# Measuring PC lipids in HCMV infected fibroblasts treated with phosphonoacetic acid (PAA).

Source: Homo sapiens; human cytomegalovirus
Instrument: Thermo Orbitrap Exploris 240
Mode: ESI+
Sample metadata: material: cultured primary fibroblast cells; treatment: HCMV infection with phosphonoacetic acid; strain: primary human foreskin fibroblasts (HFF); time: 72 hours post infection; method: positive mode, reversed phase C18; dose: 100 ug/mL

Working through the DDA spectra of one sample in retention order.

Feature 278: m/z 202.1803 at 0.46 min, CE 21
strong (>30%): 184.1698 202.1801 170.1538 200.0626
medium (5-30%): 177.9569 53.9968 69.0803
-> Ion C11H24NO2+, likely [M+H]+ of C11H23NO2; structure open.
Annotated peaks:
  m/z 170.1538 C10H20NO+ loss of CH4O
  m/z 184.1698 C11H22NO+ loss of H2O
  m/z 202.1801 precursor
Chance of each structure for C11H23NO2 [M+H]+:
  11-aminoundecanoicacid, NCCCCCCCCCCC(=O)O 10%
  something else 90%

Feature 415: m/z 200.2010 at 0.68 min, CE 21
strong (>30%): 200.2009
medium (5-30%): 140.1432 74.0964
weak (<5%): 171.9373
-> Ion formula C12H26NO+; adduct and structure open.
Annotated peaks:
  m/z 74.0964 C4H12N+ loss of C8H14O
  m/z 140.1432 C9H18N+ loss of C3H8O
  m/z 200.2009 precursor

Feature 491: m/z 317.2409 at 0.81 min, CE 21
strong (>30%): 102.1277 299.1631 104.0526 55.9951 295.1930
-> Unassigned.

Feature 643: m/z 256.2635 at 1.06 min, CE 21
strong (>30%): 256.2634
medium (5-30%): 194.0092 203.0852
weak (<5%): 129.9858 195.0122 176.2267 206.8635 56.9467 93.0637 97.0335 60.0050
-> Not annotated.

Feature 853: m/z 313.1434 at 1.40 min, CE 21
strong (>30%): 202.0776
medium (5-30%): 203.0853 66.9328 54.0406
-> Ion formula C19H21O4+; adduct and structure open.
Annotated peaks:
  m/z 202.0776 C16H10+•
  m/z 203.0853 C16H11+ loss of C3H10O4

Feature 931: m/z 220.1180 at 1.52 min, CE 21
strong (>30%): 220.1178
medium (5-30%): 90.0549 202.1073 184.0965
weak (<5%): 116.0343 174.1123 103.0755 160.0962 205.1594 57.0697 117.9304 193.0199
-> pantothenic acid, C9H17NO5, [M+H]+, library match (level 2). SMILES CC(C)(CO)C(O)C(=O)NCCC(=O)O. Belongs to Organooxygen compounds.
Annotated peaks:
  m/z 90.0549 C3H8NO2+ loss of C6H10O3
  m/z 103.0755 C5H11O2+ (piece *C(O)C(C)(C)CO)
  m/z 116.0343 C4H6NO3+ (piece *C(=O)NCCC(=O)O)
  m/z 174.1123 C8H16NO3+ loss of CH2O2
  m/z 184.0965 C9H14NO3+ loss of 2 H2O
  m/z 202.1073 C9H16NO4+ loss of H2O
  m/z 220.1178 precursor

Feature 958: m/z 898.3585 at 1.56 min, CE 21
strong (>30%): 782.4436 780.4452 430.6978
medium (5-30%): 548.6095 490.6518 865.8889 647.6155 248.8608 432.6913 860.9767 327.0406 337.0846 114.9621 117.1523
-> Not annotated.

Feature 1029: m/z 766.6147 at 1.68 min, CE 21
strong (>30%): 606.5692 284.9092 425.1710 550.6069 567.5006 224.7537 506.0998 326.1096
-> No annotation.

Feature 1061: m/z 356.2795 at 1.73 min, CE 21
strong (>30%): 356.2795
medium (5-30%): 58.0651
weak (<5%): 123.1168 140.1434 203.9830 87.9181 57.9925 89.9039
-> Ion C20H38NO4+, likely [M+H]+ of C20H37NO4; structure open. Likely class: Fatty Acyls.
Annotated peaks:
  m/z 57.9925 CNO2+
  m/z 58.0651 C3H8N+
  m/z 123.1168 C9H15+
  m/z 140.1434 C9H18N+
  m/z 356.2795 precursor
Chance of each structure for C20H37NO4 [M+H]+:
  COC(=O)CCCCCCCCC(=O)OC1CC(C)(C)NC(C)(C)C1 (in silico) 11%
  CCC(C)(CC(C)(C)C(=O)OC)C(=O)OC1CC(C)(C)NC(C)(C)C1 3%
  something else 86%

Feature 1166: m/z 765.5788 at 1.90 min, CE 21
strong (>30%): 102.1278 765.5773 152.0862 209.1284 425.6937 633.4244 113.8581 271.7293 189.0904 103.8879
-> Unassigned.

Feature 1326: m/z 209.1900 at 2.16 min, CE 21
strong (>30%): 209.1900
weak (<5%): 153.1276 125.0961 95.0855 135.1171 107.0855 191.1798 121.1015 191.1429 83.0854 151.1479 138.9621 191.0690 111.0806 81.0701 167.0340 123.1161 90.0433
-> Ion formula C14H25O+; adduct and structure open.
Annotated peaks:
  m/z 81.0701 C6H9+ loss of C8H16O
  m/z 83.0854 C6H11+ loss of C8H14O
  m/z 95.0855 C7H11+ loss of C7H14O
  m/z 107.0855 C8H11+ loss of C6H14O
  m/z 111.0806 C7H11O+ loss of C7H14
  m/z 121.1015 C9H13+ loss of C5H12O
  m/z 123.1161 C9H15+ loss of C5H10O
  m/z 125.0961 C8H13O+ loss of C6H12
  m/z 135.1171 C10H15+ loss of C4H10O
  m/z 151.1479 C11H19+ loss of C3H6O
  m/z 153.1276 C10H17O+ loss of C4H8
  m/z 191.1798 C14H23+ loss of H2O
  m/z 209.1900 precursor

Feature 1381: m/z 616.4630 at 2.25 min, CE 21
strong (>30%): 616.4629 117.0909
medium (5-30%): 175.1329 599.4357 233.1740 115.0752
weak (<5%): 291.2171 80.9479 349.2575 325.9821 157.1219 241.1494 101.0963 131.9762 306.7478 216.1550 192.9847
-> PPG (10), CC(O)COC(C)COC(C)COC(C)COC(C)COC(C)COC(C)COC(C)COC(C)COC(C)CO or a close isomer (C30H62O11, [M+NH4]+). Likely class: Organooxygen compounds.
Annotated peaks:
  m/z 101.0963 C6H13O+
  m/z 115.0752 C6H11O2+
  m/z 117.0909 C6H13O2+
  m/z 157.1219 C9H17O2+
  m/z 175.1329 C9H19O3+
  m/z 233.1740 C12H25O4+
  m/z 291.2171 C15H31O5+
  m/z 599.4357 C30H63O11+ loss of NH3
  m/z 616.4629 precursor
Chance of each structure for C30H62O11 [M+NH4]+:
  PPG (10), CC(O)COC(C)COC(C)COC(C)COC(C)COC(C)COC(C)COC(C)COC(C)COC(C)CO 46%
  CC(O)COC(C)COC(C)COC(C)COC(C)COCC(C)OCC(C)OCC(C)OCC(C)OCC(C)O 10%
  something else 44%

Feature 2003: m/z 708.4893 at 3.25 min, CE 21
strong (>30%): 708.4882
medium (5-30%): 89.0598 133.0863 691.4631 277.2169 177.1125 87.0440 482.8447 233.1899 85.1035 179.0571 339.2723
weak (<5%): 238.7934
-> Ion formula C36H70NO12+; adduct and structure open.
Annotated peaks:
  m/z 87.0440 C4H7O2+
  m/z 89.0598 C4H9O2+
  m/z 133.0863 C6H13O3+
  m/z 177.1125 C8H17O4+
  m/z 179.0571 C9H9NO3+•
  m/z 233.1899 C16H25O+
  m/z 277.2169 C18H29O2+
  m/z 691.4631 C36H67O12+ loss of NH3
  m/z 708.4882 precursor

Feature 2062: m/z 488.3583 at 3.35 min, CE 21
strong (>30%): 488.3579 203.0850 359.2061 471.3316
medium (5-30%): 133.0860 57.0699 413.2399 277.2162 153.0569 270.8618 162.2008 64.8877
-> Ion formula probably C26H50NO7+.
Annotated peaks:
  m/z 57.0699 C4H9+
  m/z 153.0569 C11H7N+•
  m/z 203.0850 C16H11+
  m/z 359.2061 C18H31O7+ loss of C8H19N
  m/z 471.3316 C26H47O7+ loss of NH3
  m/z 488.3579 precursor
Chance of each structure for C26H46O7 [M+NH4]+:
  CC(C)(C)CC(C)(C)c1ccc(OCCOCCOCCOCCOCCOCCO)cc1 22%
  something else 78%

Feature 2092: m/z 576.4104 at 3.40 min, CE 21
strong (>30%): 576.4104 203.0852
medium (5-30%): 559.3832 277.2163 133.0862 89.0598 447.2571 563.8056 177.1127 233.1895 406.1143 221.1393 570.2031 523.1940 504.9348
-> Ion C30H58NO9+, likely [M+NH4]+ of C30H54O9; structure open. Likely class: Benzene and substituted derivatives.
Annotated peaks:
  m/z 89.0598 C4H9O2+
  m/z 133.0862 C6H13O3+
  m/z 177.1127 C8H17O4+
  m/z 203.0852 C16H11+
  m/z 233.1895 C16H25O+
  m/z 277.2163 C18H29O2+
  m/z 559.3832 C30H55O9+ loss of NH3
  m/z 576.4104 precursor
Chance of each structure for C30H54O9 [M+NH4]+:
  Anapoe-X-114, CC(C)(C)CC(C)(C)c1ccc(OCCOCCOCCOCCOCCOCCOCCOCCO)cc1 49%
  something else 51%

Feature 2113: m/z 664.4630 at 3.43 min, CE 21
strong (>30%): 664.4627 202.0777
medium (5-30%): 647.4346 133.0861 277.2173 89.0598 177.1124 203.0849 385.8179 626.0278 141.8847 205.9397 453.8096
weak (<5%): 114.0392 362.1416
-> Ion C34H66NO11+, likely [M+NH4]+ of C34H62O11; structure open. Likely class: Benzene and substituted derivatives.
Annotated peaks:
  m/z 89.0598 C4H9O2+
  m/z 133.0861 C6H13O3+
  m/z 177.1124 C8H17O4+
  m/z 202.0777 C16H10+•
  m/z 203.0849 C16H11+
  m/z 647.4346 C34H63O11+ loss of NH3
  m/z 664.4627 precursor
Chance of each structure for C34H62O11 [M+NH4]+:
  Oxtoxynol-10, CC(C)(C)CC(C)(C)c1ccc(OCCOCCOCCOCCOCCOCCOCCOCCOCCOCCO)cc1 50%
  CCCCCC(C)(C)c1ccc(OCCOCCOCCOCCOCCOCCOCCOCCOCCOCCO)cc1 4%
  something else 46%

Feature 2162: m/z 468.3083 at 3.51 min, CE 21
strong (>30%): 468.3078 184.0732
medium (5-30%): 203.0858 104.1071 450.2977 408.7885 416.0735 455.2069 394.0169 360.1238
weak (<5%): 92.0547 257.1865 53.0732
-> LPC 14:0, C22H46NO7P, [M+H]+; lysophosphatidylcholine by its class-specific fragments.
Annotated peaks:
  m/z 104.1071 C5H14NO+
  m/z 184.0732 C5H15NO4P+
  m/z 450.2977 C22H45NO6P+ loss of H2O
  m/z 468.3078 precursor

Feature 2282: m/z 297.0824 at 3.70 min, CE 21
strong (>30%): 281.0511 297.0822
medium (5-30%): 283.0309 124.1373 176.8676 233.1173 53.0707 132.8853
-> No annotation.

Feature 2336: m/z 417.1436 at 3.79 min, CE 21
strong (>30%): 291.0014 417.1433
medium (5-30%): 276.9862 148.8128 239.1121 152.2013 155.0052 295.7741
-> Unassigned.

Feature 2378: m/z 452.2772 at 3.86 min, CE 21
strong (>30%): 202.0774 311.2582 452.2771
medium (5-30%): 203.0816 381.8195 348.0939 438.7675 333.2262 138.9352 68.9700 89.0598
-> Level 3: LPE 16:1 | C21H42NO7P | [M+H]+.
Annotated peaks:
  m/z 89.0598 C4H9O2+
  m/z 311.2582 C19H35O3+ loss of C2H8NO4P
  m/z 452.2771 precursor
